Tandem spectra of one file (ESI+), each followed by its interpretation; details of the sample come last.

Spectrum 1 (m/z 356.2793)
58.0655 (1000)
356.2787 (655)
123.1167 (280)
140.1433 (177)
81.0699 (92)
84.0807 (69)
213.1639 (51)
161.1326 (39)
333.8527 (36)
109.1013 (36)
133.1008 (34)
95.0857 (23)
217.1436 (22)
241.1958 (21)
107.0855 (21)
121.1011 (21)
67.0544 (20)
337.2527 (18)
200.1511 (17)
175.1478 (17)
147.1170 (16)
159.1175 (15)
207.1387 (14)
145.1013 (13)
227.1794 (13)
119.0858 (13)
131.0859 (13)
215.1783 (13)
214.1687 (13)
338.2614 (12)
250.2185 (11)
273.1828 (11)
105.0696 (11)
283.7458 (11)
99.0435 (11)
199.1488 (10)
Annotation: Ion C20H38NO4+, likely [M+H]+ of C20H37NO4; structure open. Class: Fatty Acyls. (p = 0.97). Observed at 4.8 min.
Candidates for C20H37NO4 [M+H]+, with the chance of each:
COC(=O)CCCCCCCCC(=O)OC1CC(C)(C)NC(C)(C)C1 (in silico) (0.11)
CCC(C)(CC(C)(C)C(=O)OC)C(=O)OC1CC(C)(C)NC(C)(C)C1 (0.03)
not listed (0.86)
Peak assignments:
m/z 58.0655 C3H8N+
m/z 81.0699 C6H9+
m/z 84.0807 C5H10N+
m/z 123.1167 C9H15+
m/z 140.1433 C9H18N+
m/z 356.2787 C20H38NO4+ (precursor)

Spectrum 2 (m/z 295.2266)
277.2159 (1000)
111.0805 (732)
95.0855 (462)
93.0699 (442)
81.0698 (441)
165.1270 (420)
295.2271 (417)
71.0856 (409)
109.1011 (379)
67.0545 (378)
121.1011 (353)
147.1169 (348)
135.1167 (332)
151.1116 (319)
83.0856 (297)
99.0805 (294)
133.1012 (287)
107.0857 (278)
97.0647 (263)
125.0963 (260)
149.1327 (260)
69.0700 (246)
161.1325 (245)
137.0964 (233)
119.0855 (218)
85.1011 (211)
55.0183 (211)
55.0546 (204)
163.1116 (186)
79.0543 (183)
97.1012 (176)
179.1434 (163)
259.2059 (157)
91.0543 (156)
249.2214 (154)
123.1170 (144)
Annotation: Composition C18H31O3+; not identified further. (p = 1.00). Observed at 4.9 min.
Peak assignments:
m/z 55.0183 C3H3O+
m/z 55.0546 C4H7+
m/z 67.0545 C5H7+
m/z 69.0700 C5H9+
m/z 71.0856 C5H11+
m/z 79.0543 C6H7+
m/z 81.0698 C6H9+
m/z 83.0856 C6H11+
m/z 85.1011 C6H13+
m/z 91.0543 C7H7+
m/z 93.0699 C7H9+
m/z 95.0855 C7H11+
m/z 97.0647 C6H9O+
m/z 97.1012 C7H13+
m/z 99.0805 C6H11O+
m/z 107.0857 C8H11+
m/z 109.1011 C8H13+
m/z 111.0805 C7H11O+
m/z 119.0855 C9H11+
m/z 121.1011 C9H13+
m/z 123.1170 C9H15+
m/z 125.0963 C8H13O+
m/z 133.1012 C10H13+
m/z 135.1167 C10H15+
m/z 137.0964 C9H13O+
m/z 147.1169 C11H15+
m/z 149.1327 C11H17+
m/z 151.1116 C10H15O+
m/z 161.1325 C12H17+
m/z 163.1116 C11H15O+
m/z 165.1270 C11H17O+
m/z 179.1434 C12H19O+
m/z 249.2214 C17H29O+ (loss of CH2O2)
m/z 259.2059 C18H27O+ (loss of 2 H2O)
m/z 277.2159 C18H29O2+ (loss of H2O)
m/z 295.2271 C18H31O3+ (precursor)

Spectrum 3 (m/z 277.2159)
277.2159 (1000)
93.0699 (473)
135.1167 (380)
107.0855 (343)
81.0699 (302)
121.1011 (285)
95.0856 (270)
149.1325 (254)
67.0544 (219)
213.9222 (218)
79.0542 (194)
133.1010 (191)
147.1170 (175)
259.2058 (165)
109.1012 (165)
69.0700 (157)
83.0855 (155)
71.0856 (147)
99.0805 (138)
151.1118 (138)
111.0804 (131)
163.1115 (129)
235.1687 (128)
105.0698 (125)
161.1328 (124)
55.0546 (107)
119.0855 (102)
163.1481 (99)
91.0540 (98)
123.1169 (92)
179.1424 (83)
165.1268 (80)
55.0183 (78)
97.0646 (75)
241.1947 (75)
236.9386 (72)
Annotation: Composition C18H29O2+; not identified further. (p = 1.00) May be an in-source fragment of scan 2. Observed at 4.9 min.
Peak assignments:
m/z 55.0183 C3H3O+
m/z 55.0546 C4H7+
m/z 67.0544 C5H7+
m/z 69.0700 C5H9+
m/z 71.0856 C5H11+
m/z 79.0542 C6H7+
m/z 81.0699 C6H9+
m/z 83.0855 C6H11+
m/z 91.0540 C7H7+
m/z 93.0699 C7H9+
m/z 95.0856 C7H11+
m/z 97.0646 C6H9O+
m/z 99.0805 C6H11O+
m/z 105.0698 C8H9+
m/z 107.0855 C8H11+
m/z 109.1012 C8H13+
m/z 111.0804 C7H11O+
m/z 119.0855 C9H11+
m/z 121.1011 C9H13+
m/z 123.1169 C9H15+
m/z 133.1010 C10H13+
m/z 135.1167 C10H15+
m/z 147.1170 C11H15+
m/z 149.1325 C11H17+
m/z 151.1118 C10H15O+
m/z 161.1328 C12H17+
m/z 163.1115 C11H15O+
m/z 163.1481 C12H19+
m/z 165.1268 C11H17O+
m/z 179.1424 C12H19O+ (loss of C6H10O)
m/z 235.1687 C15H23O2+ (loss of C3H6)
m/z 241.1947 C18H25+ (loss of 2 H2O)
m/z 259.2058 C18H27O+ (loss of H2O)
m/z 277.2159 C18H29O2+ (precursor)

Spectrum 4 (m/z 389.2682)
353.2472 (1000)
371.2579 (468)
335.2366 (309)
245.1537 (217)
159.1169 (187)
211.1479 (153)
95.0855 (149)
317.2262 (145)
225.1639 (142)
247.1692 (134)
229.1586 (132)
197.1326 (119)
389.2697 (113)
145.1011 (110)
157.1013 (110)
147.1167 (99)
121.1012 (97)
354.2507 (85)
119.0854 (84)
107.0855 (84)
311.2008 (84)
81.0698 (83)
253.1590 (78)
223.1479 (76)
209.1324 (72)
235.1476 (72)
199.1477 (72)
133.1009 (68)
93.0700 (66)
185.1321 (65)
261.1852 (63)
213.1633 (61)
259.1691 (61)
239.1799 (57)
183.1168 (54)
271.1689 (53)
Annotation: Composition C24H37O4+; not identified further. (p = 1.00). Observed at 4.9 min.
Peak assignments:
m/z 81.0698 C6H9+
m/z 93.0700 C7H9+
m/z 95.0855 C7H11+
m/z 107.0855 C8H11+
m/z 119.0854 C9H11+
m/z 121.1012 C9H13+
m/z 133.1009 C10H13+
m/z 145.1011 C11H13+
m/z 147.1167 C11H15+
m/z 157.1013 C12H13+
m/z 159.1169 C12H15+
m/z 183.1168 C14H15+
m/z 185.1321 C14H17+
m/z 197.1326 C15H17+
m/z 199.1477 C15H19+
m/z 209.1324 C16H17+
m/z 211.1479 C16H19+
m/z 213.1633 C16H21+
m/z 225.1639 C17H21+
m/z 229.1586 C16H21O+
m/z 239.1799 C18H23+
m/z 245.1537 C16H21O2+
m/z 247.1692 C16H23O2+
m/z 259.1691 C17H23O2+
m/z 261.1852 C17H25O2+
m/z 271.1689 C18H23O2+
m/z 311.2008 C21H27O2+ (loss of C3H10O2)
m/z 317.2262 C24H29+ (loss of H8O4)
m/z 335.2366 C24H31O+ (loss of 3 H2O)
m/z 353.2472 C24H33O2+ (loss of 2 H2O)
m/z 371.2579 C24H35O3+ (loss of H2O)
m/z 389.2697 C24H37O4+ (precursor)

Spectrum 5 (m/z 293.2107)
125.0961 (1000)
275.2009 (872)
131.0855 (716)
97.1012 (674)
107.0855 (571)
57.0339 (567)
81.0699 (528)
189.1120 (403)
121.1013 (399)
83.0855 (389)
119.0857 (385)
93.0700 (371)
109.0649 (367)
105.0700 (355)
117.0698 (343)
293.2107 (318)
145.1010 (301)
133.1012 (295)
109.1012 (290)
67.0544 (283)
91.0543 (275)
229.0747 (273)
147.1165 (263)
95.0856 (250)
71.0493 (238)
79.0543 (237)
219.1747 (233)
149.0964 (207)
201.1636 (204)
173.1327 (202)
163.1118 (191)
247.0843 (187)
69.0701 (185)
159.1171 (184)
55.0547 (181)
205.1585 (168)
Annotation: Composition C18H29O3+; not identified further. (p = 1.00). Observed at 5.0 min.
Peak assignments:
m/z 55.0547 C4H7+
m/z 57.0339 C3H5O+
m/z 67.0544 C5H7+
m/z 69.0701 C5H9+
m/z 71.0493 C4H7O+
m/z 79.0543 C6H7+
m/z 81.0699 C6H9+
m/z 83.0855 C6H11+
m/z 91.0543 C7H7+
m/z 93.0700 C7H9+
m/z 95.0856 C7H11+
m/z 97.1012 C7H13+
m/z 105.0700 C8H9+
m/z 107.0855 C8H11+
m/z 109.0649 C7H9O+
m/z 109.1012 C8H13+
m/z 117.0698 C9H9+
m/z 119.0857 C9H11+
m/z 121.1013 C9H13+
m/z 125.0961 C8H13O+
m/z 131.0855 C10H11+
m/z 133.1012 C10H13+
m/z 145.1010 C11H13+
m/z 147.1165 C11H15+
m/z 149.0964 C10H13O+
m/z 159.1171 C12H15+
m/z 163.1118 C11H15O+
m/z 173.1327 C13H17+
m/z 201.1636 C15H21+ (loss of C3H8O3)
m/z 205.1585 C14H21O+ (loss of C4H8O2)
m/z 219.1747 C15H23O+ (loss of C3H6O2)
m/z 275.2009 C18H27O2+ (loss of H2O)
m/z 293.2107 C18H29O3+ (precursor)

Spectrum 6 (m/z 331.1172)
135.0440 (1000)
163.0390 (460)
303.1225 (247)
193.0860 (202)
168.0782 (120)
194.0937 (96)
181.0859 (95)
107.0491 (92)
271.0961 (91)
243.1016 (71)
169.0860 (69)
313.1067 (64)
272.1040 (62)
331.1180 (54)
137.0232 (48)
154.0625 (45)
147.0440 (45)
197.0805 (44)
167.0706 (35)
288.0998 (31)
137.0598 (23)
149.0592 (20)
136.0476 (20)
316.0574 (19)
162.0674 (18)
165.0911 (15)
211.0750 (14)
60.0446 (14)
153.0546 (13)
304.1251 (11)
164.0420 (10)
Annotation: Ion C18H19O6+, likely [M+H]+ of C18H18O6; structure open. (p = 0.98). Observed at 5.0 min.
Candidates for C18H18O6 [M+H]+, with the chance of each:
COc1cc(C2COc3cc(O)ccc3C2=O)cc(OC)c1OC (in silico) (0.14)
3'-o-methylviolanone, COc1ccc(C2COc3cc(O)ccc3C2=O)c(OC)c1OC (0.04)
COc1cc(OC)c(C2COc3cc(O)ccc3C2=O)cc1OC (0.03)
not listed (0.79)
Peak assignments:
m/z 107.0491 C7H7O+
m/z 135.0440 C8H7O2+
m/z 137.0232 C7H5O3+
m/z 147.0440 C9H7O2+
m/z 163.0390 C9H7O3+
m/z 168.0782 C9H12O3+•
m/z 169.0860 C9H13O3+
m/z 181.0859 C10H13O3+
m/z 193.0860 C11H13O3+
m/z 197.0805 C10H13O4+
m/z 243.1016 C15H15O3+ (loss of C3H4O3)
m/z 271.0961 C16H15O4+ (loss of C2H4O2)
m/z 303.1225 C17H19O5+ (loss of CO)
m/z 313.1067 C18H17O5+ (loss of H2O)
m/z 331.1180 C18H19O6+ (precursor)

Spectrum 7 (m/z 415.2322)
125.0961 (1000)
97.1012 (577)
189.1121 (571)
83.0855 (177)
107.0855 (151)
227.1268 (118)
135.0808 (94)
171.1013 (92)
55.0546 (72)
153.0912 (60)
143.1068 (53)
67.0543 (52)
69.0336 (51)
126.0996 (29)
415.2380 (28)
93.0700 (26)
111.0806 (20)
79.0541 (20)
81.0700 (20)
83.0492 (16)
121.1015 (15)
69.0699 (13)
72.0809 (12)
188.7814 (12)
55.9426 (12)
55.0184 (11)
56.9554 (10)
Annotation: Composition C21H35O8+; not identified further. (p = 0.94). Observed at 5.0 min.
Peak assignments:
m/z 55.0546 C4H7+
m/z 67.0543 C5H7+
m/z 69.0336 C4H5O+
m/z 83.0855 C6H11+
m/z 97.1012 C7H13+
m/z 107.0855 C8H11+
m/z 125.0961 C8H13O+
m/z 135.0808 C9H11O+
m/z 143.1068 C8H15O2+
m/z 153.0912 C9H13O2+
m/z 171.1013 C9H15O3+
m/z 189.1121 C9H17O4+

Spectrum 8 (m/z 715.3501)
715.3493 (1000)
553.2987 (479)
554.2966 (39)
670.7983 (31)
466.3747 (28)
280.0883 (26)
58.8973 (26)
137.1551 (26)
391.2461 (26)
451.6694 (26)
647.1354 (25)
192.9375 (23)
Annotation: Unassigned. Observed at 5.0 min.

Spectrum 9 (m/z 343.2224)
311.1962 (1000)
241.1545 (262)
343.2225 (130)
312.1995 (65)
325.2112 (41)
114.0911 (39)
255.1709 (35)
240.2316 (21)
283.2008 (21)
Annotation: Tentative composition C17H31N2O5+. (p = 0.79). Observed at 5.1 min.
Peak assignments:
m/z 241.1545 C12H21N2O3+
m/z 311.1962 C16H27N2O4+ (loss of CH4O)
m/z 325.2112 C17H29N2O4+ (loss of H2O)
m/z 343.2225 C17H31N2O5+ (precursor)

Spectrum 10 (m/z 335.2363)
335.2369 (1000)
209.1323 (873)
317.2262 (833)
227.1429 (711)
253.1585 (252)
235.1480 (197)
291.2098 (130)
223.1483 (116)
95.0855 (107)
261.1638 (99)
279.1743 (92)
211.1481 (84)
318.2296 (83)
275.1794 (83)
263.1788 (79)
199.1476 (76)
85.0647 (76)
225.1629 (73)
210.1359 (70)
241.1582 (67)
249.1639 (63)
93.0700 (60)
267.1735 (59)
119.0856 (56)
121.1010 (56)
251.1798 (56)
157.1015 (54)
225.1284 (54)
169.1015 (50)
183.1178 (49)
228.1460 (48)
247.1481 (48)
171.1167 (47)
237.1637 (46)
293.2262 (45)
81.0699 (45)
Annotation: Tentative composition C24H31O+. May be an in-source fragment. (p = 0.85). Observed at 5.2 min.
Peak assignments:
m/z 81.0699 C6H9+
m/z 85.0647 C5H9O+
m/z 93.0700 C7H9+
m/z 95.0855 C7H11+
m/z 119.0856 C9H11+
m/z 121.1010 C9H13+
m/z 157.1015 C12H13+
m/z 169.1015 C13H13+
m/z 171.1167 C13H15+
m/z 183.1178 C14H15+
m/z 199.1476 C15H19+
m/z 209.1323 C16H17+
m/z 211.1481 C16H19+
m/z 223.1483 C17H19+
m/z 225.1629 C17H21+
m/z 227.1429 C16H19O+
m/z 235.1480 C18H19+
m/z 237.1637 C18H21+ (loss of C6H10O)
m/z 241.1582 C17H21O+ (loss of C7H10)
m/z 247.1481 C19H19+ (loss of C5H12O)
m/z 249.1639 C19H21+ (loss of C5H10O)
m/z 251.1798 C19H23+ (loss of C5H8O)
m/z 253.1585 C18H21O+ (loss of C6H10)
m/z 261.1638 C20H21+ (loss of C4H10O)
m/z 263.1788 C20H23+ (loss of C4H8O)
m/z 267.1735 C19H23O+ (loss of C5H8)
m/z 275.1794 C21H23+ (loss of C3H8O)
m/z 279.1743 C20H23O+ (loss of C4H8)
m/z 291.2098 C22H27+ (loss of C2H4O)
m/z 293.2262 C22H29+ (loss of C2H2O)
m/z 317.2262 C24H29+ (loss of H2O)
m/z 335.2369 C24H31O+ (precursor)

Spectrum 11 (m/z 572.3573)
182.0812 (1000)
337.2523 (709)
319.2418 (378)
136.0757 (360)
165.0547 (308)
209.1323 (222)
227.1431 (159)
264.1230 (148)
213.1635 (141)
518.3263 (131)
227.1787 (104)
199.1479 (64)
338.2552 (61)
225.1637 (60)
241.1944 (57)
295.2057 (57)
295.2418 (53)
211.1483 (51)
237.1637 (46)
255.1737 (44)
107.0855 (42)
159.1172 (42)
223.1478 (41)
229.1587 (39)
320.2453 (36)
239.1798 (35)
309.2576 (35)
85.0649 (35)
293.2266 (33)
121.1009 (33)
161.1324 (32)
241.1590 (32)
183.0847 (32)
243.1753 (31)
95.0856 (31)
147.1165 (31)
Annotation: Level 2: Tyr-CA | C33H49NO7 | [M+H]+ | C1(C(C)CCC(=O)NC(Cc2ccc(O)cc2)C(=O)O)CCC2C3C(O)CC4CC(O)CCC4(C)C3CC(O)C12C. Observed at 5.2 min.
Peak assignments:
m/z 107.0855 C8H11+
m/z 136.0757 C8H10NO+ tyrosine immonium
m/z 147.1165 C11H15+
m/z 159.1172 C12H15+
m/z 161.1324 C12H17+
m/z 165.0547 C9H9O3+ from *C(Cc1ccc(O)cc1)C(=O)O
m/z 182.0812 C9H12NO3+ from *NC(Cc1ccc(O)cc1)C(=O)O
m/z 199.1479 C15H19+
m/z 209.1323 C16H17+
m/z 211.1483 C16H19+
m/z 213.1635 C16H21+
m/z 223.1478 C17H19+
m/z 225.1637 C17H21+
m/z 227.1431 C16H19O+
m/z 227.1787 C17H23+
m/z 229.1587 C16H21O+
m/z 237.1637 C18H21+
m/z 239.1798 C18H23+
m/z 241.1590 C17H21O+
m/z 241.1944 C18H25+
m/z 243.1753 C17H23O+
m/z 255.1737 C18H23O+
m/z 264.1230 C14H18NO4+ from *C(C)CCC(=O)NC(Cc1ccc(O)cc1)C(=O)O
m/z 293.2266 C22H29+
m/z 295.2057 C21H27O+
m/z 295.2418 C22H31+
m/z 309.2576 C23H33+
m/z 319.2418 C24H31+
m/z 337.2523 C24H33O+
m/z 518.3263 C33H44NO4+ (loss of 3 H2O)

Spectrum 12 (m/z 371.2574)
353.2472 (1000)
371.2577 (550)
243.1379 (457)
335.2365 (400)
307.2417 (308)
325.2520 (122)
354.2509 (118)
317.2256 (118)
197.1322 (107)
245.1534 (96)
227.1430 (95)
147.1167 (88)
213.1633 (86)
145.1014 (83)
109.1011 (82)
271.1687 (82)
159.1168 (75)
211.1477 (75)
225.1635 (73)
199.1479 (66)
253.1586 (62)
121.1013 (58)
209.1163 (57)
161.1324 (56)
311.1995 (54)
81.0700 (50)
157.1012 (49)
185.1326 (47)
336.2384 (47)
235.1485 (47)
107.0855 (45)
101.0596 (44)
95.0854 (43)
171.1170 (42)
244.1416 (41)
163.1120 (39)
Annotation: Composition C24H35O3+; not identified further. Class: Steroids and steroid derivatives. (p = 1.00). Observed at 5.2 min.
Peak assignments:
m/z 81.0700 C6H9+
m/z 95.0854 C7H11+
m/z 101.0596 C5H9O2+
m/z 107.0855 C8H11+
m/z 109.1011 C8H13+
m/z 121.1013 C9H13+
m/z 145.1014 C11H13+
m/z 147.1167 C11H15+
m/z 157.1012 C12H13+
m/z 159.1168 C12H15+
m/z 161.1324 C12H17+
m/z 171.1170 C13H15+
m/z 185.1326 C14H17+
m/z 197.1322 C15H17+
m/z 199.1479 C15H19+
m/z 209.1163 C12H17O3+
m/z 211.1477 C16H19+
m/z 213.1633 C16H21+
m/z 225.1635 C17H21+
m/z 227.1430 C16H19O+
m/z 243.1379 C16H19O2+
m/z 245.1534 C16H21O2+
m/z 253.1586 C18H21O+
m/z 271.1687 C18H23O2+
m/z 307.2417 C23H31+ (loss of CH2O2 + H2O)
m/z 311.1995 C21H27O2+ (loss of C3H8O)
m/z 317.2256 C24H29+ (loss of 3 H2O)
m/z 325.2520 C23H33O+ (loss of CH2O2)
m/z 335.2365 C24H31O+ (loss of 2 H2O)
m/z 353.2472 C24H33O2+ (loss of H2O)
m/z 371.2577 C24H35O3+ (precursor)

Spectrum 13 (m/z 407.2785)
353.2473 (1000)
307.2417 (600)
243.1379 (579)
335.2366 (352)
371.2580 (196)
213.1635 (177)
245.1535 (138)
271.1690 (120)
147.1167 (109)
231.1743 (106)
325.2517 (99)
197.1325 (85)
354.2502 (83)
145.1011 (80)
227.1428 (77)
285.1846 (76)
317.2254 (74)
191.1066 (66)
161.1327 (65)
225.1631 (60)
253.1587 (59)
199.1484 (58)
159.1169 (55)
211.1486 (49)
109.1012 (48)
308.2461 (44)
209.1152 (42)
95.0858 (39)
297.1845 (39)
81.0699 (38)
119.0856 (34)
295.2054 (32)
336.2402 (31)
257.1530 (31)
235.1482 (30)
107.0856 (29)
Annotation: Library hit: 3-alpha-7-beta-12-keto; C24H38O5; [M+H]+; CC(CCC(=O)O)C1CCC2C3C(O)CC4CC(O)CCC4(C)C3CC(=O)C12C. Class: Lipids and lipid-like molecules / Steroids and steroid derivatives. Observed at 5.2 min.
Peak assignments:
m/z 81.0699 C6H9+
m/z 95.0858 C7H11+
m/z 107.0856 C8H11+
m/z 109.1012 C8H13+
m/z 119.0856 C9H11+
m/z 145.1011 C11H13+
m/z 147.1167 C11H15+
m/z 159.1169 C12H15+
m/z 161.1327 C12H17+
m/z 191.1066 C12H15O2+
m/z 197.1325 C15H17+
m/z 199.1484 C15H19+
m/z 211.1486 C16H19+
m/z 213.1635 C16H21+
m/z 231.1743 C16H23O+
m/z 245.1535 C16H21O2+
m/z 295.2054 C21H27O+
m/z 307.2417 C23H31+
m/z 317.2254 C24H29+ (loss of H10O5)
m/z 325.2517 C23H33O+ (loss of CH6O4)
m/z 335.2366 C24H31O+ (loss of H8O4)
m/z 353.2473 C24H33O2+ (loss of 3 H2O)
m/z 371.2580 C24H35O3+ (loss of 2 H2O)

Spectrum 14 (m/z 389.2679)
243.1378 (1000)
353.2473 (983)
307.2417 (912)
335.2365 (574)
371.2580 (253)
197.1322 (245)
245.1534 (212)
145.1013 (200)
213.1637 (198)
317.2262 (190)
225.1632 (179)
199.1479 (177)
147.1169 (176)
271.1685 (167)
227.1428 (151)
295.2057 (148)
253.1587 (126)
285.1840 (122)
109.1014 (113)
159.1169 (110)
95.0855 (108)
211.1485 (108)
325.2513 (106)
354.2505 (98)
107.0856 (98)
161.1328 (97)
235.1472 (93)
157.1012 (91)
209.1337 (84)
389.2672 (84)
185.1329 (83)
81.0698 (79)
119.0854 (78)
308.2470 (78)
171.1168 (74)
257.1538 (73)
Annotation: Composition C24H37O4+; not identified further. (p = 1.00). Observed at 5.2 min.
Peak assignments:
m/z 81.0698 C6H9+
m/z 95.0855 C7H11+
m/z 107.0856 C8H11+
m/z 109.1014 C8H13+
m/z 119.0854 C9H11+
m/z 145.1013 C11H13+
m/z 147.1169 C11H15+
m/z 157.1012 C12H13+
m/z 159.1169 C12H15+
m/z 161.1328 C12H17+
m/z 171.1168 C13H15+
m/z 185.1329 C14H17+
m/z 197.1322 C15H17+
m/z 199.1479 C15H19+
m/z 211.1485 C16H19+
m/z 213.1637 C16H21+
m/z 225.1632 C17H21+
m/z 227.1428 C16H19O+
m/z 243.1378 C16H19O2+
m/z 245.1534 C16H21O2+
m/z 257.1538 C17H21O2+
m/z 271.1685 C18H23O2+
m/z 285.1840 C19H25O2+
m/z 295.2057 C21H27O+ (loss of C3H10O3)
m/z 307.2417 C23H31+ (loss of CH6O4)
m/z 317.2262 C24H29+ (loss of H8O4)
m/z 325.2513 C23H33O+ (loss of CH2O2 + H2O)
m/z 335.2365 C24H31O+ (loss of 3 H2O)
m/z 353.2473 C24H33O2+ (loss of 2 H2O)
m/z 371.2580 C24H35O3+ (loss of H2O)
m/z 389.2672 C24H37O4+ (precursor)

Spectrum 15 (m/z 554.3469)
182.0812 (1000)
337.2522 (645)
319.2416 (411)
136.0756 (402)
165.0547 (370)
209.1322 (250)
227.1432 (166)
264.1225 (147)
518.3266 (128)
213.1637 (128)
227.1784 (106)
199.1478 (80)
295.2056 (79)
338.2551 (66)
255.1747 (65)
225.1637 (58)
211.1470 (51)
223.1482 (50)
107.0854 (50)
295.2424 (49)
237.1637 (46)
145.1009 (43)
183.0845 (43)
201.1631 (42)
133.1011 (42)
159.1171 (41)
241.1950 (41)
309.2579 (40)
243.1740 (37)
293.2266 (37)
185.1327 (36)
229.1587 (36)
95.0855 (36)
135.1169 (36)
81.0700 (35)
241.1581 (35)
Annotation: [M+H-H2O]+ of Tyr-CA (C33H49NO7); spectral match. CC(CCC(=O)NC(Cc1ccc(O)cc1)C(=O)O)C1CCC2C3C(O)CC4CC(O)CCC4(C)C3CC(O)C12C Regioisomers cannot be ruled out by MS2. Observed at 5.2 min.
Peak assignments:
m/z 81.0700 C6H9+
m/z 95.0855 C7H11+
m/z 107.0854 C8H11+
m/z 136.0756 C8H10NO+ tyrosine immonium
m/z 145.1009 C11H13+
m/z 159.1171 C12H15+
m/z 165.0547 C9H9O3+ from *C(Cc1ccc(O)cc1)C(=O)O
m/z 182.0812 C9H12NO3+ from *NC(Cc1ccc(O)cc1)C(=O)O
m/z 185.1327 C14H17+
m/z 199.1478 C15H19+
m/z 201.1631 C15H21+
m/z 209.1322 C16H17+
m/z 213.1637 C16H21+
m/z 223.1482 C17H19+
m/z 225.1637 C17H21+
m/z 227.1432 C16H19O+
m/z 227.1784 C17H23+
m/z 229.1587 C16H21O+
m/z 237.1637 C18H21+
m/z 241.1581 C17H21O+
m/z 241.1950 C18H25+
m/z 243.1740 C17H23O+
m/z 255.1747 C18H23O+
m/z 264.1225 C14H18NO4+ from *C(C)CCC(=O)NC(Cc1ccc(O)cc1)C(=O)O
m/z 293.2266 C22H29+
m/z 295.2056 C21H27O+
m/z 295.2424 C22H31+
m/z 309.2579 C23H33+
m/z 319.2416 C24H31+
m/z 337.2522 C24H33O+
m/z 518.3266 C33H44NO4+ (loss of 2 H2O)

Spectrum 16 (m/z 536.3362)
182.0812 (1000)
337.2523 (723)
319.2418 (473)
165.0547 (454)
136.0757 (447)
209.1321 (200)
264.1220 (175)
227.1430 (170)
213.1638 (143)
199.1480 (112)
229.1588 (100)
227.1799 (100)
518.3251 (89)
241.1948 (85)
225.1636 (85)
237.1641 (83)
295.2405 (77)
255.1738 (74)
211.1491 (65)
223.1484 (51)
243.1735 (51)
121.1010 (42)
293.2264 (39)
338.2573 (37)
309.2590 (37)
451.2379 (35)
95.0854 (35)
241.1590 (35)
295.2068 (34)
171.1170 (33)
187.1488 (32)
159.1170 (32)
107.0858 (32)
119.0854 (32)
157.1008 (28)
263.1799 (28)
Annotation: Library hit: Tyr-CA; C33H49NO7; [M+H-2H2O]+; CC(CCC(=O)NC(Cc1ccc(O)cc1)C(=O)O)C1CCC2C3C(O)CC4CC(O)CCC4(C)C3CC(O)C12C. No standard was run, so an isomer is possible. Observed at 5.3 min.
Peak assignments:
m/z 119.0854 C9H11+
m/z 136.0757 C8H10NO+ tyrosine immonium
m/z 157.1008 C12H13+
m/z 159.1170 C12H15+
m/z 165.0547 C9H9O3+ from *C(Cc1ccc(O)cc1)C(=O)O
m/z 171.1170 C13H15+
m/z 182.0812 C9H12NO3+ from *NC(Cc1ccc(O)cc1)C(=O)O
m/z 187.1488 C14H19+
m/z 199.1480 C15H19+
m/z 209.1321 C16H17+
m/z 211.1491 C16H19+
m/z 213.1638 C16H21+
m/z 223.1484 C17H19+
m/z 225.1636 C17H21+
m/z 227.1430 C16H19O+
m/z 227.1799 C17H23+
m/z 229.1588 C16H21O+
m/z 237.1641 C18H21+
m/z 241.1948 C18H25+
m/z 243.1735 C17H23O+
m/z 255.1738 C18H23O+
m/z 263.1799 C20H23+
m/z 264.1220 C14H18NO4+ from *C(C)CCC(=O)NC(Cc1ccc(O)cc1)C(=O)O
m/z 293.2264 C22H29+
m/z 295.2068 C21H27O+
m/z 319.2418 C24H31+
m/z 337.2523 C24H33O+
m/z 518.3251 C33H44NO4+ (loss of H2O)

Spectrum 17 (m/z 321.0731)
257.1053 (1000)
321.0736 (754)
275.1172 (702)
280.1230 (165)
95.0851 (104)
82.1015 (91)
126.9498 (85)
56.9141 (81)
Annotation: No annotation. Observed at 5.3 min.

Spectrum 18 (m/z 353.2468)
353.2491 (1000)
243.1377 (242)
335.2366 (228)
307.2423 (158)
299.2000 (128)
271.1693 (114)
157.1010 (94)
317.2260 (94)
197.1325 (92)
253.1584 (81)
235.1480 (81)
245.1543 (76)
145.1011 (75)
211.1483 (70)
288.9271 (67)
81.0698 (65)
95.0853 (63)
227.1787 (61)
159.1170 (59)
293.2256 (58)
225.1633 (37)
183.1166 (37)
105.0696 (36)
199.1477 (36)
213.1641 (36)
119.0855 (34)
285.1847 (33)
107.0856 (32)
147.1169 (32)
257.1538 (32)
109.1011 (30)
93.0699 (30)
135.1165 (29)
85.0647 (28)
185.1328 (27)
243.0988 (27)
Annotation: Composition C24H33O2+; not identified further. (p = 1.00). Observed at 5.3 min.
Peak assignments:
m/z 81.0698 C6H9+
m/z 85.0647 C5H9O+
m/z 93.0699 C7H9+
m/z 95.0853 C7H11+
m/z 105.0696 C8H9+
m/z 107.0856 C8H11+
m/z 109.1011 C8H13+
m/z 119.0855 C9H11+
m/z 135.1165 C10H15+
m/z 145.1011 C11H13+
m/z 147.1169 C11H15+
m/z 157.1010 C12H13+
m/z 159.1170 C12H15+
m/z 183.1166 C14H15+
m/z 185.1328 C14H17+
m/z 197.1325 C15H17+
m/z 199.1477 C15H19+
m/z 211.1483 C16H19+
m/z 213.1641 C16H21+
m/z 225.1633 C17H21+
m/z 227.1787 C17H23+
m/z 235.1480 C18H19+
m/z 243.1377 C16H19O2+
m/z 245.1543 C16H21O2+
m/z 253.1584 C18H21O+
m/z 257.1538 C17H21O2+ (loss of C7H12)
m/z 271.1693 C18H23O2+ (loss of C6H10)
m/z 285.1847 C19H25O2+ (loss of C5H8)
m/z 293.2256 C22H29+ (loss of C2H4O2)
m/z 299.2000 C20H27O2+ (loss of C4H6)
m/z 307.2423 C23H31+ (loss of CH2O2)
m/z 317.2260 C24H29+ (loss of 2 H2O)
m/z 335.2366 C24H31O+ (loss of H2O)
m/z 353.2491 C24H33O2+ (precursor)

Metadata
Organism listed for the study: Mammalia
Instrument: Q Exactive
Preparation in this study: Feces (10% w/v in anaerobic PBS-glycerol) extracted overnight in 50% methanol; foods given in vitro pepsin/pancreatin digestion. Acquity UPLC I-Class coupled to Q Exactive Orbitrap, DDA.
Method: LC-MS/MS, Q Exactive, DDA
Material: in vitro digested food
Extract: 50% methanol
Dataset: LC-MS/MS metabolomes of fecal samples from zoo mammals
